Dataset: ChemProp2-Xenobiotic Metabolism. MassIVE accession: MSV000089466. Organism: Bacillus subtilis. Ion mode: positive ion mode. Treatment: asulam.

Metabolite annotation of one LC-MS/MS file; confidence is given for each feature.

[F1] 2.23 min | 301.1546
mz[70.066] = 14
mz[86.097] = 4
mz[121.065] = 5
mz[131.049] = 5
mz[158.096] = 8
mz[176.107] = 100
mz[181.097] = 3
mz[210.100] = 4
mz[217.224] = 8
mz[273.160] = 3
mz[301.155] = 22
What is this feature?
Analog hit: Prolylyphenylalanine | O=C(O)C(Cc1ccccc1)N=C(O)C1CCCN1 | [M+H-H2O]+ | delta +56.0262 | +C3H4O. Ion formula C17H21N2O3+. Treat the relationship as a lead only.
Assigned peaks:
- m/z 70.066 C4H8N+
- m/z 86.097 C5H12N+
- m/z 131.049 C9H7O+
- m/z 176.107 C11H14NO+
- m/z 273.160 C16H21N2O2+
- m/z 301.155 C17H21N2O3+ precursor

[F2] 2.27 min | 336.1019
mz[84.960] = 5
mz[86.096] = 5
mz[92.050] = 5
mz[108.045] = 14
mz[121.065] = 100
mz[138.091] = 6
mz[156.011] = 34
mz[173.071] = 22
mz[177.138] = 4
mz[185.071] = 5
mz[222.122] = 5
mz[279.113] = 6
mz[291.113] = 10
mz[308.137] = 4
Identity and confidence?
Likely formula C15H17N3O4S ([M+H]+, ion C15H18N3O4S+).
Assigned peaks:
- m/z 86.096 C5H12N+
- m/z 92.050 C6H6N+
- m/z 108.045 C6H6NO+
- m/z 121.065 C8H9O+
- m/z 138.091 C8H12NO+
- m/z 156.011 C6H6NO2S+
- m/z 173.071 C10H9N2O+
- m/z 185.071 C11H9N2O+

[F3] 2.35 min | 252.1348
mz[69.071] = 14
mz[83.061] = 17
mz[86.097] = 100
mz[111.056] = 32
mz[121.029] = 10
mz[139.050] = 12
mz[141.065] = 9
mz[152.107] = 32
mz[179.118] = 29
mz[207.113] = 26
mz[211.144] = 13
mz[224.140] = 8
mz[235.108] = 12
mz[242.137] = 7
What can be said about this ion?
Likely formula C12H17N3O3 ([M+H]+, ion C12H18N3O3+).
Assigned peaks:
- m/z 69.071 C5H9+
- m/z 83.061 C4H7N2+
- m/z 86.097 C5H12N+
- m/z 111.056 C5H7N2O+
- m/z 121.029 C7H5O2+
- m/z 139.050 C6H7N2O2+
- m/z 141.065 C6H9N2O2+
- m/z 152.107 C9H14NO+
- m/z 179.118 C10H15N2O+
- m/z 207.113 C11H15N2O2+
- m/z 224.140 C11H18N3O2+
- m/z 235.108 C12H15N2O3+

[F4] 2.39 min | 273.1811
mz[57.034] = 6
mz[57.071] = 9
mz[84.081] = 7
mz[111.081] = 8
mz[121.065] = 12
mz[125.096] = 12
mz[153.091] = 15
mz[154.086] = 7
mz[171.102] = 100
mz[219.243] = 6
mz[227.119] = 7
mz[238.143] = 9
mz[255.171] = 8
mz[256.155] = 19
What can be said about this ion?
Ion formula probably C13H25N2O4+.
Assigned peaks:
- m/z 57.034 C3H5O+
- m/z 57.071 C4H9+
- m/z 84.081 C5H10N+
- m/z 111.081 C7H11O+
- m/z 121.065 C8H9O+
- m/z 125.096 C8H13O+
- m/z 153.091 C9H13O2+
- m/z 154.086 C8H12NO2+
- m/z 171.102 C9H15O3+
- m/z 255.171 C13H23N2O3+
- m/z 256.155 C13H22NO4+

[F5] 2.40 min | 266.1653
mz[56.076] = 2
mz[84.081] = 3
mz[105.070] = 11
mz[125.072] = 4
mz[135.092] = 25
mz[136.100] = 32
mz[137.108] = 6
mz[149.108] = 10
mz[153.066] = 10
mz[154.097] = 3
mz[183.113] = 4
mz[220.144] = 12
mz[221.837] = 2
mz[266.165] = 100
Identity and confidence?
The ion is C17H20N3+.
Assigned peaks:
- m/z 84.081 C5H10N+
- m/z 105.070 C8H9+
- m/z 135.092 C8H11N2+
- m/z 136.100 C8H12N2+•
- m/z 137.108 C8H13N2+
- m/z 149.108 C9H13N2+
- m/z 266.165 C17H20N3+ precursor
